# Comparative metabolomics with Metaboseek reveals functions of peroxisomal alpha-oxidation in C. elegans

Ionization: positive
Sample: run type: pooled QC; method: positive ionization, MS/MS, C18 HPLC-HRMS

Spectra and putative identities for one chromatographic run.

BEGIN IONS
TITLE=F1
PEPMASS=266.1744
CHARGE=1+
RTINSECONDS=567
84.0810 7 C5H10N+
109.0646 9 C7H9O+
126.0909 9 C7H12NO+
141.0905 6 C8H13O2+
152.0703 34 C8H10NO2+
168.1015 19 C9H14NO2+ (loss of C6H10O)
219.1373 7 C14H19O2+ (loss of CH5NO)
223.1682 5 C14H23O2+ (loss of HNCO)
248.1638 52 C15H22NO2+ (loss of H2O)
266.1743 100 C15H24NO3+ (precursor)
END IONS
Composition C15H24NO3+; not identified further. Estimated probability 1.00.

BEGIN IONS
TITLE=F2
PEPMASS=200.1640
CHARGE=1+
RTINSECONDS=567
55.0547 6 C4H7+
69.0702 7 C5H9+
70.0655 5 C4H8N+
74.0239 43 C2H4NO2+
81.0701 44 C6H9+
95.0855 29 C7H11+
137.1322 23 C10H17+ (loss of CH5NO2)
154.1586 100 C10H20N+ (loss of CH2O2)
179.1676 6
200.1637 14 C11H22NO2+ (precursor)
END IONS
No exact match. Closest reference: 2-amino-3-hydroxynonanoic acid, CCCCCCC(O)C(N)C(=O)O ([M+H-H2O]+ 172.1332), shifted by +28.0313 (+C2H4). Ion formula C11H22NO2+. The link is tentative.

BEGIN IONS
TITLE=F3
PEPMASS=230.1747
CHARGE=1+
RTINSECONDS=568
62.0605 28 C2H8NO+
71.0495 5 C4H7O+
71.0859 3
99.0803 4 C6H11O+
100.0756 29 C5H10NO+
141.1270 100 C9H17O+ (loss of C3H7NO2)
169.1219 74 C10H17O2+ (loss of C2H7NO)
179.1630 4
212.1643 5 C12H22NO2+ (loss of H2O)
230.1742 8 C12H24NO3+ (precursor)
END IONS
Ion C12H24NO3+, likely [M+H]+ of C12H23NO3; structure open. Estimated probability 0.96.

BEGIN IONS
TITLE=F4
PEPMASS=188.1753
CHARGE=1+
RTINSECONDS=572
58.0657 10 C3H8N+
72.0811 100 C4H10N+ (*CCCCN)
100.0756 68 C5H10NO+ (*CCCNC(C)=O)
112.1116 7 C7H14N+ (loss of C2H8N2O)
114.0911 16 C6H12NO+ (loss of C3H10N2)
135.0824 8
171.1489 52 C9H19N2O+ (loss of NH3)
179.1521 11
179.1610 11
188.1753 54 C9H22N3O+ (precursor)
END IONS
N1-Acetylspermidine, C9H21N3O, [M+H]+, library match (level 2). SMILES CC(=O)NCCCNCCCCN Isomers are not excluded.

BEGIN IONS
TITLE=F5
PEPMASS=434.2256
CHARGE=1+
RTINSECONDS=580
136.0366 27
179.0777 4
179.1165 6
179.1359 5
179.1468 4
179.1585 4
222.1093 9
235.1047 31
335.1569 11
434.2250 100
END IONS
Unassigned.

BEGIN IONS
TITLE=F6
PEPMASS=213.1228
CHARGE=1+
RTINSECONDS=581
68.0498 53 C4H6N+
70.0654 9 C4H8N+
72.0811 34 C4H10N+
100.0756 6 C5H10NO+
118.0859 4 C5H12NO2+ (loss of C5H5NO)
139.1226 21 C8H15N2+ (loss of C2H2O3)
167.1175 100 C9H15N2O+ (loss of CH2O2)
213.1229 12 C10H17N2O3+ (precursor)
END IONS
Ion C10H17N2O3+, likely [M+H]+ of C10H16N2O3; structure open. Estimated probability 0.98.
Chance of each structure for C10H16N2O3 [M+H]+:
0.14 CC(C)C(NC(=O)C1CCC=N1)C(=O)O (in silico)
0.86 something else

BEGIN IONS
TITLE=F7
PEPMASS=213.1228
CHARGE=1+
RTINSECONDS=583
68.0498 53 C4H6N+
70.0656 13 C4H8N+
72.0811 31 C4H10N+
139.1228 16 C8H15N2+ (loss of C2H2O3)
167.1175 100 C9H15N2O+ (loss of CH2O2)
169.2163 7
179.0674 6
179.1401 7
179.1496 10
213.1223 12 C10H17N2O3+ (precursor)
END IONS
Ion C10H17N2O3+, likely [M+H]+ of C10H16N2O3; structure open. Class: Carboxylic acids and derivatives. Estimated probability 0.96.
Chance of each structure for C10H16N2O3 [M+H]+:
0.14 CC(C)C(NC(=O)C1CCC=N1)C(=O)O (in silico)
0.86 something else

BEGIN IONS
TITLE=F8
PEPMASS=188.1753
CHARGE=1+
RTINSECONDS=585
58.0657 10 C3H8N+
72.0811 100 C4H10N+
100.0756 66 C5H10NO+ (loss of C4H12N2)
114.0912 7 C6H12NO+ (loss of C3H10N2)
117.1021 10 C5H13N2O+ (loss of C4H9N)
169.8817 7
171.1487 59 C9H19N2O+ (loss of NH3)
179.1553 11
179.1640 9
188.1754 53 C9H22N3O+ (precursor)
END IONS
Tentative: N1-Acetylspermidine (C9H21N3O, [M+H]+), CC(=O)NCCCNCCCCN, or a close isomer.

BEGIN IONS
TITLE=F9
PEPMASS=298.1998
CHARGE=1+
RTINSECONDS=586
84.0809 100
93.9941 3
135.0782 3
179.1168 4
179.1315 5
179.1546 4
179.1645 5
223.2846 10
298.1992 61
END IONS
Unassigned.

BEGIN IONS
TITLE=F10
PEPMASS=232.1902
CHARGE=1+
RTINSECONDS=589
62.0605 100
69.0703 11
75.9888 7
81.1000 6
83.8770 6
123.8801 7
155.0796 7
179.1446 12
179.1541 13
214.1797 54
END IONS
No confident match or formula.

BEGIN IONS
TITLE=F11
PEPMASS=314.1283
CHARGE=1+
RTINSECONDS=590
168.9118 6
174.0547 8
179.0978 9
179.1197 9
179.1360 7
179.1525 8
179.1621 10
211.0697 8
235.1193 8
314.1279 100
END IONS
Not annotated.

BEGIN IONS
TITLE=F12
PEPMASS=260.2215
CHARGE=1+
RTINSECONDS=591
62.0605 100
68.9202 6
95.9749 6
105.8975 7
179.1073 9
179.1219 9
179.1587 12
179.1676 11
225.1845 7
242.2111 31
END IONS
Not annotated.

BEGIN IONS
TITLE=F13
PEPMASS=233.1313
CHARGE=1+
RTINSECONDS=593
57.0704 30 C4H9+
72.0447 9 C3H6NO+
85.0649 33 C5H9O+
102.0371 12 C4H8NS+
114.0911 13 C6H12NO+
131.0636 14 C5H11N2S+
132.0474 20 C5H10NOS+
149.0741 70 C5H13N2OS+ (loss of C5H8O)
156.1016 100 C8H14NO2+ (loss of C2H7NS)
233.1312 10 C10H21N2O2S+ (precursor)
END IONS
Ion C10H21N2O2S+, likely [M+H]+ of C10H20N2O2S; structure open. Estimated probability 0.98.
Chance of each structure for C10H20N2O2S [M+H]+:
0.15 CCC(C)C(=O)NCCC(=O)NCCS (in silico)
0.85 something else

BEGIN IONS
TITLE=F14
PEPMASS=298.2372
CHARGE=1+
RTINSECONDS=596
62.0605 100 C2H8NO+
67.0546 8 C5H7+
81.0700 14 C6H9+
88.0392 9 C3H6NO2+
95.0855 11 C7H11+
107.0853 9 C8H11+
177.1630 12 C13H21+
179.1615 9
280.2264 41 C17H30NO2+ (loss of H2O)
298.2368 51 C17H32NO3+ (precursor)
END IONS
Composition C17H32NO3+; not identified further. Estimated probability 1.00.

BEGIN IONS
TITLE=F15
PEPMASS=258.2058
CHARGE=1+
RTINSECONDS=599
62.0605 100 C2H8NO+
81.0700 4 C6H9+
83.0855 3
95.0855 8 C7H11+
151.1477 4
215.1635 10 C12H23O3+ (loss of C2H5N)
240.1951 33 C14H26NO2+ (loss of H2O)
241.1789 10 C14H25O3+ (loss of NH3)
258.2057 11 C14H28NO3+ (precursor)
END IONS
Ion C14H28NO3+, likely [M+H]+ of C14H27NO3; structure open. Class: Organonitrogen compounds. Estimated probability 0.99.
Chance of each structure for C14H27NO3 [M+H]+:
0.15 CCC(=O)CCCCCCCCC(=O)NCCO (in silico)
0.04 CC(=O)CCCCCCCCCC(=O)NCCO (in silico)
0.81 something else

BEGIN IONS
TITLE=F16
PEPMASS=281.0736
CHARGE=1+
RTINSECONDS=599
132.0441 10 C8H6NO+
148.0213 7 C8H6NS+
164.0160 59 C8H6NOS+
179.1137 3
179.1436 3
179.1527 4
179.1621 3
233.1066 22 C16H13N2+ (loss of OS)
264.0709 83 C16H12N2S+•
281.0735 100 C16H13N2OS+ (precursor)
END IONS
Ion C16H13N2OS+, likely [M+H]+ of C16H12N2OS; structure open. Estimated probability 0.97.
Chance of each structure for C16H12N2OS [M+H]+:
0.34 3-(1H-indol-3-ylsulfinyl)-1H-indole, O=S(c1c[nH]c2ccccc12)c1c[nH]c2ccccc12
0.10 2-(1H-indol-2-ylsulfinyl)-1H-indole, O=S(c1cc2ccccc2[nH]1)c1cc2ccccc2[nH]1
0.56 something else

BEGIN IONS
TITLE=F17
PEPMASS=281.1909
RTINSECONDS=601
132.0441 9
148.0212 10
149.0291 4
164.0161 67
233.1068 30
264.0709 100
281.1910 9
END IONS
Unassigned.

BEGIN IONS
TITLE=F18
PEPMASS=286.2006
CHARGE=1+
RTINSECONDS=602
62.0605 66 C2H8NO+
161.1323 9 C12H17+
179.1194 9
179.1360 8
179.1445 9
189.1271 14 C13H17O+ (loss of C2H11NO3)
207.1372 15 C13H19O2+ (loss of C2H9NO2)
250.1794 25 C15H24NO2+ (loss of 2 H2O)
268.1899 100 C15H26NO3+ (loss of H2O)
286.2002 14 C15H28NO4+ (precursor)
END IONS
Composition C15H28NO4+; not identified further. Estimated probability 1.00.

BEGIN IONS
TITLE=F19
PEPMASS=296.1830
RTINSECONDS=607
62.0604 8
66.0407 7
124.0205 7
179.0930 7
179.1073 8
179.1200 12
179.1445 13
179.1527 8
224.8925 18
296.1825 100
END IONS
Unknown.

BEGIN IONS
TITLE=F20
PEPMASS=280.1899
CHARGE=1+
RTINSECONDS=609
84.0809 5 C5H10N+
95.0855 5 C7H11+
109.0646 10 C7H9O+
118.0649 7 C8H8N+
126.0909 6 C7H12NO+
152.0703 24 C8H10NO2+
168.1015 16 C9H14NO2+
233.1523 6 C15H21O2+ (loss of CH5NO)
262.1796 40 C16H24NO2+ (loss of H2O)
280.1899 100 C16H26NO3+ (precursor)
END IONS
Ion C16H26NO3+, likely [M+H]+ of C16H25NO3; structure open. Estimated probability 0.91.

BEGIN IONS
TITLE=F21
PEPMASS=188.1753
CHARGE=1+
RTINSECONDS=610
57.0704 38 C4H9+
62.0605 100 C2H8NO+
72.0811 60 C4H10N+
100.0756 49 C5H10NO+ (loss of C4H12N2)
114.0910 11 C6H12NO+ (loss of C3H10N2)
127.1114 8 C8H15O+ (loss of CH7N3)
171.1374 12
171.1487 28 C9H19N2O+ (loss of NH3)
179.1482 7
188.1750 37 C9H22N3O+ (precursor)
END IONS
Ion C9H22N3O+, likely [M+H]+ of C9H21N3O; structure open. Estimated probability 0.98.
Chance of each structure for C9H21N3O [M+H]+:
0.11 N1-Acetylspermidine, CC(=O)NCCCNCCCCN
0.11 5-amino-N-(4-aminobutyl)pentanamide, NCCCCNC(=O)CCCCN
0.78 something else

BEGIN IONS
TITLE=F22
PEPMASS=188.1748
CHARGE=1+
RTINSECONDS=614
57.0704 32 C4H9+
62.0604 100 C2H8NO+
72.0810 34 C4H10N+
100.0755 19 C5H10NO+ (loss of C4H12N2)
114.0912 5 C6H12NO+ (loss of C3H10N2)
117.1021 5 C5H13N2O+ (loss of C4H9N)
127.1113 7 C8H15O+ (loss of CH7N3)
171.1377 10
171.1485 19 C9H19N2O+ (loss of NH3)
188.1753 17 C9H22N3O+ (precursor)
END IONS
Ion C9H22N3O+, likely [M+H]+ of C9H21N3O; structure open. Estimated probability 0.99.
Chance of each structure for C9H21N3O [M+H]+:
0.11 N1-Acetylspermidine, CC(=O)NCCCNCCCCN
0.11 5-amino-N-(4-aminobutyl)pentanamide, NCCCCNC(=O)CCCCN
0.78 something else

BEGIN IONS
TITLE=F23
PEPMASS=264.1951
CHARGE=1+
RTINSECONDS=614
62.0605 85 C2H8NO+
93.0700 16 C7H9+
105.0696 12 C8H9+
119.0854 19 C9H11+
120.0441 14 C7H6NO+
161.1321 100 C12H17+
175.1480 34 C13H19+ (loss of C3H7NO2)
177.1632 18 C13H21+ (loss of C3H5NO2)
203.1425 35 C14H19O+ (loss of C2H7NO)
264.1952 53 C16H26NO2+ (precursor)
END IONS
Fragments are those of a N-acylethanolamine. Mass fits NAE 14:4, C16H25NO2, as [M+H]+. Double-bond position and branching are not determined.

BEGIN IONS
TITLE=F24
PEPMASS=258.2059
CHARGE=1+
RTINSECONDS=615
62.0605 100 C2H8NO+
71.0495 10 C4H7O+
81.0701 4
95.0856 7 C7H11+
161.1324 4
240.1952 23 C14H26NO2+ (loss of H2O)
241.1794 8 C14H25O3+ (loss of NH3)
258.2059 14 C14H28NO3+ (precursor)
END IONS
Ion C14H28NO3+, likely [M+H]+ of C14H27NO3; structure open. Estimated probability 0.97.
Chance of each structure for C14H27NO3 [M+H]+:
0.15 CCC(=O)CCCCCCCCC(=O)NCCO (in silico)
0.04 CC(=O)CCCCCCCCCC(=O)NCCO (in silico)
0.81 something else

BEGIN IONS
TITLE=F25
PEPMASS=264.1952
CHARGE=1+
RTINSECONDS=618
62.0605 100 C2H8NO+
119.0852 28 C9H11+
159.1167 11 C12H15+
161.1320 68 C12H17+
175.1477 17 C13H19+ (loss of C3H7NO2)
179.1089 11
179.1616 10
185.1319 27 C14H17+ (loss of C2H9NO2)
203.1425 79 C14H19O+ (loss of C2H7NO)
264.1949 48 C16H26NO2+ (precursor)
END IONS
NAE 14:4, C16H25NO2, [M+H]+; N-acylethanolamine by its class-specific fragments.

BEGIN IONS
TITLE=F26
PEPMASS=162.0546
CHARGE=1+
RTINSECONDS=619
100.0756 5
116.0492 5 C8H6N+ (loss of CH2O2)
118.0648 100 C8H8N+ (loss of CO2)
144.0441 16 C9H6NO+ (loss of H2O)
162.0546 51 C9H8NO2+ (precursor)
END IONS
Indole-3-carboxylic acid, C9H7NO2, [M+H]+, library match (level 2). SMILES c12ccccc1c(C(=O)O)c[nH]2

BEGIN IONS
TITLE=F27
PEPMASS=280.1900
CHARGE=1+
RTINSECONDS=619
118.0647 19 C8H8N+
152.0703 26 C8H10NO2+
155.0698 7 C8H11O3+
168.1016 13 C9H14NO2+
179.1046 7
179.1177 8
179.1463 9
179.1555 10
262.1795 48 C16H24NO2+ (loss of H2O)
280.1899 100 C16H26NO3+ (precursor)
END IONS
Composition C16H26NO3+; not identified further. Estimated probability 0.95.

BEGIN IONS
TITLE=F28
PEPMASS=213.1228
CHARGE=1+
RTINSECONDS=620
68.0498 57 C4H6N+
70.0654 12 C4H8N+
72.0811 35 C4H10N+
100.0756 7 C5H10NO+
118.0859 3
139.0022 3
139.1226 20 C8H15N2+ (loss of C2H2O3)
167.1175 100 C9H15N2O+ (loss of CH2O2)
213.1229 12 C10H17N2O3+ (precursor)
END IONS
Ion C10H17N2O3+, likely [M+H]+ of C10H16N2O3; structure open. Class: Carboxylic acids and derivatives. Estimated probability 0.98.
Chance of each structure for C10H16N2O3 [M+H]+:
0.14 CC(C)C(NC(=O)C1CCC=N1)C(=O)O (in silico)
0.86 something else

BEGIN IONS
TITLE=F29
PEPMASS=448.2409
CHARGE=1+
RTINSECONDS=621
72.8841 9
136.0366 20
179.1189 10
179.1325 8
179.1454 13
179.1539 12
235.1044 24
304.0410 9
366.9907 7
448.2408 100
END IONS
Not annotated.

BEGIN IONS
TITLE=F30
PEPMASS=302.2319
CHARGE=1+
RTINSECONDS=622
62.0605 100 C2H8NO+
81.0700 11 C6H9+
121.1008 9 C9H13+
142.0648 10
143.0682 16
163.1477 17 C12H19+
179.1470 11
266.2110 40 C16H28NO2+ (loss of 2 H2O)
284.2213 43 C16H30NO3+ (loss of H2O)
302.2323 10 C16H32NO4+ (precursor)
END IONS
Ion C16H32NO4+, likely [M+H]+ of C16H31NO4; structure open. Estimated probability 0.91.
Chance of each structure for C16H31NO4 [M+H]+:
0.13 O=C(O)CCCCCCCCCCCCC(=O)NCCO (in silico)
0.87 something else
